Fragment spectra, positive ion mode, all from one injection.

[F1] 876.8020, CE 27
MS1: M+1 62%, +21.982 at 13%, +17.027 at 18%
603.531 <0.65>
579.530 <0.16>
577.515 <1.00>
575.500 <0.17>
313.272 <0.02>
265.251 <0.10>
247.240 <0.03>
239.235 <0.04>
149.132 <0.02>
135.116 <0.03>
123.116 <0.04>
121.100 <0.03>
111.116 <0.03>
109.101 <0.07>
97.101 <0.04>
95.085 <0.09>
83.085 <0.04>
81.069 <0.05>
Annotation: Assigned ions: 603.531 C39H71O4+, 579.530 C37H71O4+, 577.515 C37H69O4+, 575.500 C37H67O4+, 265.251 C18H33O+, 95.085 C7H11+. triacylglycerol; TG 52:2; C55H102O6; [M+NH4]+. It comes off at 15.8 min.

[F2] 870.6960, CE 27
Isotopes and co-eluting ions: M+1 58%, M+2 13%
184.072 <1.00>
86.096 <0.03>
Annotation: C50H97NO8P+; most likely C50H96NO8P as [M+H]+. No structure assigned. Likely class: Glycerophospholipids. It comes off at 15.7 min.

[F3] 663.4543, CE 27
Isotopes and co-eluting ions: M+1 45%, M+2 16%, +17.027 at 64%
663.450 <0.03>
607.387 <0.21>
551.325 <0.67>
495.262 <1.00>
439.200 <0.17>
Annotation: Fragment formulas: 551.325 C34H48O4P+, 495.262 C30H40O4P+. Neutral formula C42H63O4P ([M+H]+); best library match Tris(2,4-di-tert-butylphenyl)phosphate, SMILES CC(C)(C)c1ccc(OP(=O)(Oc2ccc(C(C)(C)C)cc2C(C)(C)C)Oc2ccc(C(C)(C)C)cc2C(C)(C)C)c(C(C)(C)C)c1. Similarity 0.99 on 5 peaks. It comes off at 15.7 min.

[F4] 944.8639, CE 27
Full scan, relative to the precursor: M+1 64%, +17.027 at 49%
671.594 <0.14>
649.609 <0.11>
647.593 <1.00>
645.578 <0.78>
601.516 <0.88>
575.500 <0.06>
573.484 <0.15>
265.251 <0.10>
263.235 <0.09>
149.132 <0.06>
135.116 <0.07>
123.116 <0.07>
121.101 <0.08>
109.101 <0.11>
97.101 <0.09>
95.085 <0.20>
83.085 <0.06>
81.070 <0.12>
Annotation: Main product ions: 647.593 C42H79O4+, 645.578 C42H77O4+, 601.516 C39H69O4+, 95.085 C7H11+. triacylglycerol; TG 57:3; C60H110O6; [M+NH4]+. It comes off at 15.7 min.

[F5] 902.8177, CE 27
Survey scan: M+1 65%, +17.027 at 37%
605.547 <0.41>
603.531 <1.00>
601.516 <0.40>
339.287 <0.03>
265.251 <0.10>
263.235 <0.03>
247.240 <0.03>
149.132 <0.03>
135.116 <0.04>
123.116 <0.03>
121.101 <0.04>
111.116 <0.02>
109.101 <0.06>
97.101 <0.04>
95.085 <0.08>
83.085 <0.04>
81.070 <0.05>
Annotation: [M+NH4]+ of TG 54:3, C57H104O6 (rule-based lipid annotation). Sum composition; the individual chains are not resolved. It comes off at 15.7 min.

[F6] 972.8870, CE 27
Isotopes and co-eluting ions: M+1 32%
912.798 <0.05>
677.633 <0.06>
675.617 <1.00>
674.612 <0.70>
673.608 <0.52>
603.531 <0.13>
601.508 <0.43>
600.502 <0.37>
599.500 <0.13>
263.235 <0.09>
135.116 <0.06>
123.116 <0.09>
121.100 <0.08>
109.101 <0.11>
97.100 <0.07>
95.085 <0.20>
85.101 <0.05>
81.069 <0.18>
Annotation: Assigned ions: 674.612 C43H80NO4+, 673.608 C44H81O4+, 95.085 C7H11+. Composition C62H118NO6+; not identified further. It comes off at 15.7 min.

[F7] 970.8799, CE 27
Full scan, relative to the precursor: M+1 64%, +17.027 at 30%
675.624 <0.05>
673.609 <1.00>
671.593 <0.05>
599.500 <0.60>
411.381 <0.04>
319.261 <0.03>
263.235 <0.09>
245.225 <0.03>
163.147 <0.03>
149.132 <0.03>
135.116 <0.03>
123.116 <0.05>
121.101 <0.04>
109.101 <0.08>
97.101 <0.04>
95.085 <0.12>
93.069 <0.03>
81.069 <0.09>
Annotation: Main product ions: 673.609 C44H81O4+, 599.500 C39H67O4+. [M+NH4]+ of TG 59:4, C62H112O6 (rule-based lipid annotation). Only the total of carbons and double bonds is known. It comes off at 15.7 min.

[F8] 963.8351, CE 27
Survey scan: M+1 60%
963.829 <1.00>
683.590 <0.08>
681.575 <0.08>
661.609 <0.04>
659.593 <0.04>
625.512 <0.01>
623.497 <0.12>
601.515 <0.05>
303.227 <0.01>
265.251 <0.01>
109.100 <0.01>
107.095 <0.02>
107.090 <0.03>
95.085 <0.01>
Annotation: Peaks explained: 623.497 C39H68NaO4+, 95.085 C7H11+. C61H112NaO6+; most likely C61H112O6 as [M+Na]+. No structure assigned. Likely class: Glycerolipids. It comes off at 15.7 min.

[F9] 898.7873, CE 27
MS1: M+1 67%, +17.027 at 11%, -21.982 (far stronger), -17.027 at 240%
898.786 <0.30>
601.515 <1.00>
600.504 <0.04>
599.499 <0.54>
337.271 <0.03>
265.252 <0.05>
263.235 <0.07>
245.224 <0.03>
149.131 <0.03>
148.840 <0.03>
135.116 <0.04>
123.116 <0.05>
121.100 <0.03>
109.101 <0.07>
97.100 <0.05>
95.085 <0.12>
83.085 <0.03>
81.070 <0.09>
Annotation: C57H104NO6+; most likely C57H100O6 as [M+NH4]+. No structure assigned. It comes off at 15.7 min.

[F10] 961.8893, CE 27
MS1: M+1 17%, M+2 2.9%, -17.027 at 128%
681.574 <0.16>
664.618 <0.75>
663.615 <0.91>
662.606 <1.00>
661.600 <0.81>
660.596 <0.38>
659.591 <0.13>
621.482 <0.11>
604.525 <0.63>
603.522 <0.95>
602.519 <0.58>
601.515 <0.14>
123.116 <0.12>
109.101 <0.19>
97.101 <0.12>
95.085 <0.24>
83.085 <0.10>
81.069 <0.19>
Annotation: Composition C60H117N2O6+; not identified further. This ion alone may not settle the call. It comes off at 15.7 min.

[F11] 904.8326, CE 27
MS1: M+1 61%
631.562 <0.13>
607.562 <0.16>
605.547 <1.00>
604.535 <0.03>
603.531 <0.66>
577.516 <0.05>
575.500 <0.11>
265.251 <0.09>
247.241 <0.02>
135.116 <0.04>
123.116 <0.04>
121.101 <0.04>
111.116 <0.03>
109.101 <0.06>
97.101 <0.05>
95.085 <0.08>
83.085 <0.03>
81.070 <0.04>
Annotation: Main product ions: 631.562 C41H75O4+, 607.562 C39H75O4+, 605.547 C39H73O4+, 603.531 C39H71O4+. triacylglycerol; TG 54:2; C57H106O6; [M+NH4]+. It comes off at 15.7 min.

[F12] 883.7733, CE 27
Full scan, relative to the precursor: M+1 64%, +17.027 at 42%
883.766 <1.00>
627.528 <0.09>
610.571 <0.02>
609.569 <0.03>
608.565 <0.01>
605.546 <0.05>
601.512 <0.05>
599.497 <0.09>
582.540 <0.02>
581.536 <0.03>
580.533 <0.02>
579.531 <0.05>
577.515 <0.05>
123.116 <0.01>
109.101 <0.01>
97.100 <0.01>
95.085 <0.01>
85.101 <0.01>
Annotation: Main product ions: 627.528 C39H72NaO4+, 599.497 C37H68NaO4+. C55H104NaO6+; most likely C55H104O6 as [M+Na]+. No structure assigned. Likely class: Glycerolipids. It comes off at 15.7 min.

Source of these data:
Sample origin: Helicoverpa armigera
MS platform: Thermo Fusion Tribrid Orbitrap
This injection: material: whole larvae; method: positive mode; time: mid response (12-24 h); treatment: artificial diet (control); medium: artificial diet; chromatography: Reversed phase; ACQUITY UPLC HSS T3 (100 x 2.1mm,1.8um)
Dataset: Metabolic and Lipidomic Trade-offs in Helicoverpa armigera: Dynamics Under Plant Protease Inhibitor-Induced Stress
